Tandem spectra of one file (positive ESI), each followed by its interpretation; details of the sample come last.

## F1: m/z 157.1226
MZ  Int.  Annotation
55.0552  35  C4H7+ loss of C5H10O2
57.0345  9  C3H5O+ loss of C6H12O
57.0708  13  C4H9+ loss of C5H8O2
67.0552  12  C5H7+ loss of C4H10O2
69.0708  100  C5H9+ loss of C4H8O2
71.0500  14  C4H7O+ loss of C5H10O
79.0550  14  C6H7+ loss of C3H10O2
81.0707  31  C6H9+ loss of C3H8O2
83.0499  20  C5H7O+ loss of C4H10O
83.0863  67  C6H11+ loss of C3H6O2
85.0291  10  C4H5O2+ loss of C5H12
87.0813  6  C5H11O+ loss of C4H6O
93.0706  44  C7H9+ loss of C2H8O2
95.0862  30  C7H11+ loss of C2H6O2
97.0292  11
97.0655  65  C6H9O+ loss of C3H8O
97.1018  46  C7H13+ loss of C2H4O2
99.0447  28  C5H7O2+ loss of C4H10
99.0811  11  C6H11O+ loss of C3H6O
111.0448  10
111.0810  65  C7H11O+ loss of C2H6O
111.1175  20  C8H15+ loss of CH2O2
115.9645  7
121.1016  35  C9H13+ loss of 2 H2O
129.0914  7  C7H13O2+ loss of C2H4
139.0757  32
139.1120  45  C9H15O+ loss of H2O
157.1226  17  C9H17O2+ (precursor)
ID: Ion C9H17O2+, likely [M+H]+ of C9H16O2; structure open. tR 664 s.

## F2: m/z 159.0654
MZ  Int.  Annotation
55.9354  18
57.0345  17  C3H5O+ loss of C4H6O3
57.0709  12  C4H9+ loss of C3H2O4
67.0552  16  C5H7+ loss of C2H4O4
69.0708  14  C5H9+ loss of C2H2O4
71.0500  16  C4H7O+ loss of C3H4O3
71.0864  9  C5H11+ loss of C2O4
81.0707  28  C6H9+ loss of CH2O4
85.0294  10  C4H5O2+ loss of C3H6O2
85.0656  15  C5H9O+ loss of C2H2O3
89.0605  15  C4H9O2+ loss of C3H2O2
95.0499  17  C6H7O+ loss of CH2O2 + H2O
95.0862  94
97.0654  11  C6H9O+ loss of CH2O3
99.0447  22  C5H7O2+ loss of C2H4O2
99.0811  100
101.0601  11  C5H9O2+ loss of C2H2O2
103.0760  10  C5H11O2+ loss of C2O2
113.0603  31  C6H9O2+ loss of CH2O2
113.0966  27
113.9642  36
123.0808  18
128.9513  26
131.0859  14
135.9459  17
141.0552  15  C7H9O3+ loss of H2O
141.0914  34
159.0656  16  C7H11O4+ (precursor)
ID: Ion C7H11O4+, likely [M+H]+ of C7H10O4; structure open. tR 665 s.

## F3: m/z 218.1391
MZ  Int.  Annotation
69.0707  3
89.0603  2
93.0704  3
95.0862  3
97.0655  2
109.1015  5  C8H13+ loss of C2H7NO4
111.0447  6  C6H7O2+ loss of C4H13NO2
111.0810  2
111.1177  3
112.0481  6
112.1208  2
113.0603  43  C6H9O2+ loss of C4H11NO2
121.1019  2
127.1123  2
129.0551  2
137.0965  16  C9H13O+ loss of CH7NO3
141.0911  2
155.0711  6  C8H11O3+ loss of C2H9NO
155.1070  44  C9H15O2+ loss of CH5NO2
156.0740  13
165.0916  15  C10H13O2+ loss of 2 H2O + NH3
173.0815  7  C8H13O4+ loss of C2H7N
174.0849  14
183.1022  44  C10H15O3+ loss of H2O + NH3
184.1052  2
200.1010  2
201.1128  100  C10H17O4+ loss of NH3
202.1156  3
ID: Ion formula C10H20NO4+; adduct and structure open. tR 665 s.

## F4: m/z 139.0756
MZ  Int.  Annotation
53.0395  4  C4H5+ loss of C4H6O2
55.0188  6  C3H3O+ loss of C5H8O
55.0553  15  C4H7+ loss of C4H4O2
57.0344  5  C3H5O+ loss of C5H6O
67.0551  10  C5H7+ loss of C3H4O2
69.0344  13  C4H5O+ loss of C4H6O
69.0708  32  C5H9+ loss of C3H2O2
79.0550  16  C6H7+ loss of C2H4O2
81.0707  17  C6H9+ loss of C2H2O2
83.0499  32  C5H7O+ loss of C3H4O
83.0862  15  C6H11+ loss of C2O2
84.9604  29
91.0550  12  C7H7+ loss of CH4O2
93.0706  71  C7H9+ loss of CH2O2
95.0498  50  C6H7O+ loss of C2H4O
95.0862  31  C7H11+ loss of CO2
97.0654  50  C6H9O+ loss of C2H2O
97.1020  5
103.0550  5  C8H7+ loss of 2 H2O
105.0451  7
111.0445  10  C6H7O2+ loss of C2H4
111.0809  21  C7H11O+ loss of CO
121.0289  33
121.0400  9
121.0653  34  C8H9O+ loss of H2O
121.1017  46
122.0481  6
139.0757  100  C8H11O2+ (precursor)
ID: Ion formula C8H11O2+; adduct and structure open. Possibly formed in the source. tR 665 s.

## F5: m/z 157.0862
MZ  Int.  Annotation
55.0552  35  C4H7+ loss of C4H6O3
57.0345  8  C3H5O+ loss of C5H8O2
57.0709  14  C4H9+ loss of C4H4O3
67.0552  11  C5H7+ loss of C3H6O3
69.0708  100  C5H9+ loss of C3H4O3
71.0500  11  C4H7O+ loss of C4H6O2
79.0551  13  C6H7+ loss of C2H6O3
81.0706  31  C6H9+ loss of C2H4O3
83.0499  22  C5H7O+ loss of C3H6O2
83.0863  55  C6H11+ loss of C2H2O3
85.0292  10  C4H5O2+ loss of C4H8O
93.0706  44  C7H9+ loss of CH2O2 + H2O
95.0862  28  C7H11+ loss of CH2O3
97.0290  9  C5H5O2+ loss of C3H8O
97.0654  62  C6H9O+ loss of C2H4O2
97.1019  42
99.0448  22  C5H7O2+ loss of C3H6O
99.0810  10  C6H11O+ loss of C2H2O2
101.0603  6  C5H9O2+ loss of C3H4O
111.0444  10  C6H7O2+ loss of C2H6O
111.0810  61  C7H11O+ loss of CH2O2
111.1173  18
115.9646  7
121.1017  36
129.0915  8  C7H13O2+ loss of CO
139.0758  31  C8H11O2+ loss of H2O
139.1121  44
157.0858  11  C8H13O3+ (precursor)
ID: Ion formula C8H13O3+; adduct and structure open. tR 666 s.

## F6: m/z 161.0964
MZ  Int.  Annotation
55.0552  9  C4H7+ loss of C7H6O
59.0500  4  C3H7O+ loss of C8H6
69.0707  4  C5H9+ loss of C6H4O
79.0551  2  C6H7+ loss of C5H6O
83.0500  2  C5H7O+ loss of C6H6
83.0863  5
84.9605  10
85.0656  3  C5H9O+ loss of C6H4
87.0448  14
91.0550  4  C7H7+ loss of C4H6O
97.0654  12  C6H9O+ loss of C5H4
97.1019  8
101.0603  15
105.0705  13  C8H9+ loss of C3H4O
107.0860  4  C8H11+ loss of C3H2O
115.0551  2  C9H7+ loss of C2H6O
115.0758  7
117.0704  10  C9H9+ loss of C2H4O
117.9802  2
119.0859  8  C9H11+ loss of C2H2O
125.0602  9
125.0965  2
129.0551  9
133.0652  42  C9H9O+ loss of C2H4
133.1019  8  C10H13+ loss of CO
143.0708  4
143.0858  7  C11H11+ loss of H2O
161.0965  100  C11H13O+ (precursor)
ID: Ion formula C11H13O+; adduct and structure open. tR 666 s.

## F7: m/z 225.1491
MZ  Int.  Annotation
95.0499  8  C6H7O+ loss of C7H14O2
95.0862  10  C7H11+ loss of C6H10O3
97.0655  9  C6H9O+ loss of C7H12O2
107.0863  7  C8H11+ loss of C5H10O3
109.0653  14  C7H9O+ loss of C6H12O2
109.1017  9  C8H13+ loss of C5H8O3
111.0446  14  C6H7O2+ loss of C7H14O
113.0602  100  C6H9O2+ loss of C7H12O
119.0859  11  C9H11+ loss of C4H10O3
121.1017  10  C9H13+ loss of C4H8O3
123.0809  26
125.0602  10  C7H9O2+ loss of C6H12O
137.0965  24  C9H13O+ loss of C4H8O2
147.0805  8  C10H11O+ loss of C3H10O2
147.1171  7  C11H15+ loss of C2H6O3
149.0963  10  C10H13O+ loss of C3H8O2
153.0551  7  C8H9O3+ loss of C5H12
161.0964  11  C11H13O+ loss of C2H8O2
165.0914  45  C10H13O2+ loss of C3H8O
165.1279  7  C11H17O+ loss of C2H4O2
167.0704  11  C9H11O3+ loss of C4H10
179.1072  25  C11H15O2+ loss of C2H6O
183.1022  21  C10H15O3+ loss of C3H6
189.0916  6
189.1278  8  C13H17O+ loss of 2 H2O
207.1022  21
207.1381  8
225.1467  7
ID: Ion C13H21O3+, likely [M+H]+ of C13H20O3; structure open. tR 666 s.

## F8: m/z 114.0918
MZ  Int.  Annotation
55.0188  2
55.0552  12  C4H7+ loss of C2H5NO
57.0344  5  C3H5O+ loss of C3H7N
57.0709  1
59.0501  4  C3H7O+ loss of C3H5N
67.0552  3
68.0502  2
68.0584  4
69.0344  2
69.0707  87  C5H9+ loss of CH3NO
71.0299  2
71.0500  3
71.0863  2
72.9379  11
73.0476  24
73.0656  13  C4H9O+ loss of C2H3N
79.0550  8  C6H7+ loss of H2O + NH3
86.0607  6  C4H8NO+ loss of C2H4
87.0448  1
90.9483  3
91.0580  24
96.0529  4
96.0813  4  C6H10N+ loss of H2O
96.0893  2
97.0290  4
97.0654  30  C6H9O+ loss of NH3
114.0918  100  C6H12NO+ (precursor)
ID: Ion formula C6H12NO+; adduct and structure open. tR 666 s.

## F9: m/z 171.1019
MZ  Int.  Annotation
55.0551  10  C4H7+ loss of C5H8O3
69.0707  20  C5H9+ loss of C4H6O3
81.0706  1
83.0861  29  C6H11+ loss of C3H4O3
91.0548  1
93.0704  27  C7H9+ loss of C2H6O3
95.0497  1
97.0653  1
97.1017  1
107.0860  25  C8H11+ loss of CH2O2 + H2O
109.1017  1
111.0443  1
111.0504  1
111.0808  100  C7H11O+ loss of C2H4O2
112.0841  2
113.0600  1
125.0603  2
125.0964  86  C8H13O+ loss of CH2O2
126.0997  2
129.0913  2
153.0912  23  C9H13O2+ loss of H2O
171.1017  1  C9H15O3+ (precursor)
ID: Ion formula C9H15O3+; adduct and structure open. tR 667 s.

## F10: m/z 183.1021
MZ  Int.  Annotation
57.0344  7  C3H5O+ loss of C7H10O2
57.0708  10  C4H9+ loss of C6H6O3
67.0551  10  C5H7+ loss of C5H8O3
71.0500  13  C4H7O+ loss of C6H8O2
81.0706  13  C6H9+ loss of C4H6O3
85.0653  10  C5H9O+ loss of C5H6O2
93.0705  10  C7H9+ loss of C3H6O3
95.0497  12  C6H7O+ loss of C4H8O2
95.0861  38  C7H11+ loss of C3H4O3
99.0446  11  C5H7O2+ loss of C5H8O
105.0340  27  C7H5O+ loss of C3H10O2
109.0653  17  C7H9O+ loss of C3H6O2
109.1017  37  C8H13+ loss of C2H2O3
113.0601  100  C6H9O2+ loss of C4H6O
113.9641  32
119.0858  21  C9H11+ loss of CH2O2 + H2O
121.0653  7  C8H9O+ loss of C2H6O2
121.1017  10  C9H13+ loss of CH2O3
123.0808  77
123.1174  10
125.0600  25  C7H9O2+ loss of C3H6O
125.0965  10  C8H13O+ loss of C2H2O2
137.0964  55  C9H13O+ loss of CH2O2
141.9588  10
147.0806  18  C10H11O+ loss of 2 H2O
165.0914  48  C10H13O2+ loss of H2O
167.0554  9
183.1021  27  C10H15O3+ (precursor)
ID: Ion formula C10H15O3+; adduct and structure open. tR 667 s.

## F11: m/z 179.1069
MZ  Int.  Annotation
57.0709  17  C4H9+ loss of C7H6O2
59.0501  31  C3H7O+ loss of C8H8O
73.0292  5  C3H5O2+ loss of C8H10
81.0707  5  C6H9+ loss of C5H6O2
91.0550  9  C7H7+ loss of C4H8O2
93.0704  7  C7H9+ loss of C4H6O2
95.0498  5  C6H7O+ loss of C5H8O
95.0862  12  C7H11+ loss of C4H4O2
105.0339  4  C7H5O+ loss of C4H10O
105.0705  7  C8H9+ loss of C3H6O2
107.0863  5  C8H11+ loss of C3H4O2
109.0653  11  C7H9O+ loss of C4H6O
109.1019  8  C8H13+ loss of C3H2O2
119.0860  42  C9H11+ loss of C2H4O2
121.0652  44  C8H9O+ loss of C3H6O
121.1016  19  C9H13+ loss of C2H2O2
123.0445  7  C7H7O2+ loss of C4H8
123.0809  11
133.0652  8  C9H9O+ loss of C2H6O
133.1016  15  C10H13+ loss of CH2O2
137.0603  11  C8H9O2+ loss of C3H6
137.0965  52  C9H13O+ loss of C2H2O
151.0759  4  C9H11O2+ loss of C2H4
151.1121  10  C10H15O+ loss of CO
161.0601  13
161.0965  43  C11H13O+ loss of H2O
161.1329  5
179.1071  100  C11H15O2+ (precursor)
ID: Ion formula C11H15O2+; adduct and structure open. tR 667 s.

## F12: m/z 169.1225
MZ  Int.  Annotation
67.0551  3
69.0707  2
79.0550  5  C6H7+ loss of C4H10O2
81.0706  35  C6H9+ loss of C4H8O2
83.0863  3
85.0291  2
93.0705  6  C7H9+ loss of C3H8O2
95.0498  2
95.0862  11  C7H11+ loss of C3H6O2
99.0810  4  C6H11O+ loss of C4H6O
107.0861  18  C8H11+ loss of C2H6O2
109.0653  100  C7H9O+ loss of C3H8O
109.1018  11  C8H13+ loss of C2H4O2
110.0687  2
111.0445  13  C6H7O2+ loss of C4H10
111.0809  4  C7H11O+ loss of C3H6O
113.0602  11  C6H9O2+ loss of C4H8
123.0809  33
123.1172  18  C9H15+ loss of CH2O2
127.0393  2
127.0757  8  C7H11O2+ loss of C3H6
133.1016  5  C10H13+ loss of 2 H2O
141.0911  2
151.0240  2
151.0417  7
151.0757  6
151.1120  10  C10H15O+ loss of H2O
169.1226  4  C10H17O2+ (precursor)
ID: Ion formula C10H17O2+; adduct and structure open. tR 668 s.

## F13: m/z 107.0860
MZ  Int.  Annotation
53.0395  2
65.0395  3
79.0550  100  C6H7+ loss of C2H4
80.0503  2
80.0583  2
81.0706  9  C6H9+ loss of C2H2
87.0049  2
89.0603  3
89.9403  1
91.0549  30  C7H7+ loss of CH4
95.0498  9
105.0454  3
105.0705  12
107.0861  31  C8H11+ (precursor)
ID: Ion formula probably C8H11+. tR 668 s.

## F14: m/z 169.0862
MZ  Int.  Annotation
67.0551  3
71.0499  2
79.0550  5  C6H7+ loss of C3H6O3
81.0706  35  C6H9+ loss of C3H4O3
83.0863  3
85.0291  3
85.0655  2
93.0705  6  C7H9+ loss of C2H4O3
95.0498  2
95.0862  12  C7H11+ loss of C2H2O3
99.0811  4  C6H11O+ loss of C3H2O2
107.0861  21  C8H11+ loss of CH2O3
109.0653  100  C7H9O+ loss of C2H4O2
109.1019  11
110.0686  2
111.0445  13  C6H7O2+ loss of C3H6O
111.0811  4  C7H11O+ loss of C2H2O2
113.0602  11  C6H9O2+ loss of C3H4O
123.0808  32
123.1172  18
127.0395  3
127.0758  7  C7H11O2+ loss of C2H2O
133.1015  5
141.0913  3
151.0414  5
151.0758  6  C9H11O2+ loss of H2O
151.1120  12
169.0864  13  C9H13O3+ (precursor)
ID: Ion formula C9H13O3+; adduct and structure open. tR 668 s.

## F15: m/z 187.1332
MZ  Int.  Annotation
67.0551  19  C5H7+ loss of C5H12O3
69.0708  11  C5H9+ loss of C5H10O3
81.0707  21  C6H9+ loss of C4H10O3
83.0863  24  C6H11+ loss of C4H8O3
93.0705  17  C7H9+ loss of C3H10O3
95.0861  26  C7H11+ loss of C3H8O3
97.0655  13  C6H9O+ loss of C4H10O2
99.0811  13  C6H11O+ loss of C4H8O2
107.0862  17  C8H11+ loss of C2H8O3
109.0654  32  C7H9O+ loss of C3H10O2
109.1017  53  C8H13+ loss of C2H6O3
111.0451  8
111.0810  93  C7H11O+ loss of C3H8O2
113.0602  40  C6H9O2+ loss of C4H10O
119.9758  12
123.0809  16
123.1173  43  C9H15+ loss of CH2O2 + H2O
125.0965  100  C8H13O+ loss of C2H6O2
127.0757  18  C7H11O2+ loss of C3H8O
133.1015  8  C10H13+ loss of 3 H2O
141.0912  17  C8H13O2+ loss of C2H6O
151.1122  39  C10H15O+ loss of 2 H2O
153.0914  62  C9H13O2+ loss of CH6O
155.1073  10  C9H15O2+ loss of CH4O
169.0867  12
169.1227  65  C10H17O2+ loss of H2O
171.1020  31  C9H15O3+ loss of CH4
173.1178  13  C9H17O3+ loss of CH2
ID: Ion formula C10H19O3+; adduct and structure open. tR 668 s.

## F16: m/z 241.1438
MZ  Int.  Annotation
83.0863  12  C6H11+ loss of C7H10O4
85.0292  19  C4H5O2+ loss of C9H16O2
95.0862  19  C7H11+ loss of C6H10O4
97.0655  26  C6H9O+ loss of C7H12O3
105.0342  16  C7H5O+ loss of C6H16O3
107.0862  14  C8H11+ loss of C5H10O4
109.1017  12  C8H13+ loss of C5H8O4
111.0447  21  C6H7O2+ loss of C7H14O2
111.0811  16  C7H11O+ loss of C6H10O3
113.0602  83  C6H9O2+ loss of C7H12O2
121.1017  100  C9H13+ loss of C4H8O4
123.0810  76
135.0809  12  C9H11O+ loss of C4H10O3
137.0964  14  C9H13O+ loss of C4H8O3
139.0759  12  C8H11O2+ loss of C5H10O2
149.0965  17  C10H13O+ loss of C3H8O3
159.1173  13  C12H15+ loss of CH6O4
163.0757  18  C10H11O2+ loss of C3H10O2
163.1123  17  C11H15O+ loss of C2H6O3
165.0916  17  C10H13O2+ loss of C3H8O2
177.0916  32  C11H13O2+ loss of C2H8O2
177.1278  19  C12H17O+ loss of CH2O2 + H2O
181.0864  16  C10H13O3+ loss of C3H8O
195.1387  16  C12H19O2+ loss of CH2O2
205.0865  30
205.1228  23  C13H17O2+ loss of 2 H2O
223.0975  17
223.1330  20
ID: Ion C13H21O4+, likely [M+H]+ of C13H20O4; structure open. tR 668 s.

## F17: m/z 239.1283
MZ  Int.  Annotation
95.0861  27  C7H11+ loss of C6H8O4
97.0655  26  C6H9O+ loss of C7H10O3
109.0652  38  C7H9O+ loss of C6H10O3
109.1019  24  C8H13+ loss of C5H6O4
111.0447  59  C6H7O2+ loss of C7H12O2
111.0811  38  C7H11O+ loss of C6H8O3
113.0603  44  C6H9O2+ loss of C7H10O2
119.0860  32  C9H11+ loss of C4H8O4
121.0655  26  C8H9O+ loss of C5H10O3
121.1017  41  C9H13+ loss of C4H6O4
123.0809  100
133.1017  33  C10H13+ loss of C3H6O4
137.0964  47  C9H13O+ loss of C4H6O3
139.0757  23  C8H11O2+ loss of C5H8O2
151.1122  33  C10H15O+ loss of C3H4O3
161.0966  42  C11H13O+ loss of C2H6O3
163.0758  32  C10H11O2+ loss of C3H8O2
163.1118  25  C11H15O+ loss of C2H4O3
165.0914  35  C10H13O2+ loss of C3H6O2
175.1122  43  C12H15O+ loss of CH2O2 + H2O
179.1072  75  C11H15O2+ loss of C2H4O2
181.0864  83  C10H13O3+ loss of C3H6O
193.1227  40  C12H17O2+ loss of CH2O2
203.1071  39  C13H15O2+ loss of 2 H2O
221.0843  25
221.1179  68  C13H17O3+ loss of H2O
221.1520  22
239.1250  53
ID: Ion formula C13H19O4+; adduct and structure open. tR 668 s.

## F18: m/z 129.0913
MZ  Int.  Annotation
53.0395  2
55.0188  5  C3H3O+ loss of C4H10O
55.0552  51  C4H7+ loss of C3H6O2
57.0345  4
57.0709  4
59.0501  9  C3H7O+ loss of C4H6O
67.0551  3
69.0343  2
69.0708  81  C5H9+ loss of C2H4O2
71.0500  20  C4H7O+ loss of C3H6O
71.0864  2
73.0656  7  C4H9O+ loss of C3H4O
81.0708  1
83.0499  15  C5H7O+ loss of C2H6O
83.0863  100  C6H11+ loss of CH2O2
84.0452  3
84.0896  2
85.0655  2
85.1019  1
87.0447  4
87.0812  5  C5H11O+ loss of C2H2O
93.0705  6  C7H9+ loss of 2 H2O
101.0603  5  C5H9O2+ loss of C2H4
111.0447  19
111.0810  28  C7H11O+ loss of H2O
111.1172  4
112.0764  2
129.0916  17  C7H13O2+ (precursor)
ID: Ion C7H13O2+, likely [M+H]+ of C7H12O2; structure open. tR 669 s.

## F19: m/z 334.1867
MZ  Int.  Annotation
85.0289  18  C4H5O2+
95.0862  13  C7H11+
97.0655  71  C6H9O+
99.0446  34  C5H7O2+
101.0604  66  C5H9O2+
109.0655  43  C7H9O+
111.0447  33  C6H7O2+
111.0810  68  C7H11O+
113.0602  100  C6H9O2+
115.0758  61  C6H11O2+
123.0808  22
125.0601  14  C7H9O2+
139.0756  15  C8H11O2+ loss of C7H17NO5
147.1172  15  C11H15+ loss of C4H13NO7
153.0913  14  C9H13O2+ loss of C6H15NO5
155.1070  13  C9H15O2+ loss of C6H13NO5
169.0862  26  C9H13O3+ loss of C6H15NO4
169.1223  25
171.1019  14  C9H15O3+ loss of C6H13NO4
175.1124  15  C12H15O+ loss of C3H13NO6
181.0869  17  C10H13O3+ loss of C5H15NO4
183.1020  14  C10H15O3+ loss of C5H13NO4
183.1381  19  C11H19O2+ loss of C4H9NO5
193.1229  88  C12H17O2+ loss of C3H11NO5
211.1333  67  C12H19O3+ loss of C3H9NO4
221.1176  70  C13H17O3+ loss of C2H11NO4
239.1285  86  C13H19O4+ loss of C2H9NO3
257.1392  17  C13H21O5+ loss of C2H7NO2
ID: Ion C15H28NO7+, likely [M+NH4]+ of C15H24O7; structure open. tR 670 s.

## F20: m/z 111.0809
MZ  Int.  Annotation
55.0188  3  C3H3O+ loss of C4H8
55.0552  13  C4H7+ loss of C3H4O
56.9658  4
57.0345  1
65.0395  1
67.0552  2  C5H7+ loss of C2H4O
69.0343  3  C4H5O+ loss of C3H6
69.0708  6  C5H9+ loss of C2H2O
70.0134  1
77.0395  1
79.0186  6
81.0707  1  C6H9+ loss of CH2O
83.0499  6  C5H7O+ loss of C2H4
83.0863  7  C6H11+ loss of CO
87.0049  1
88.0049  8
88.0239  3
89.0026  1
91.0549  7
93.0340  1
93.0705  23  C7H9+ loss of H2O
94.0739  1
95.0498  3  C6H7O+ loss of CH4
97.0102  3
98.0077  1
105.0452  1
111.0809  100  C7H11O+ (precursor)
ID: Ion formula C7H11O+; adduct and structure open. Co-elutes with F15, which gives this ion as a fragment: possibly formed in the source. tR 670 s.

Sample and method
Source given for the study: C57BL/6
Mass spectrometer: Q-Exactive
Preparation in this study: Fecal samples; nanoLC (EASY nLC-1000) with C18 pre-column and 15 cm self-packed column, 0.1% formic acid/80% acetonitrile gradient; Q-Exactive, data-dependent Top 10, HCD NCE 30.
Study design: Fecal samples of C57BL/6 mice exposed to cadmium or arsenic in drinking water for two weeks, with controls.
Method: nanoLC Q-Exactive positive DDA
Dataset: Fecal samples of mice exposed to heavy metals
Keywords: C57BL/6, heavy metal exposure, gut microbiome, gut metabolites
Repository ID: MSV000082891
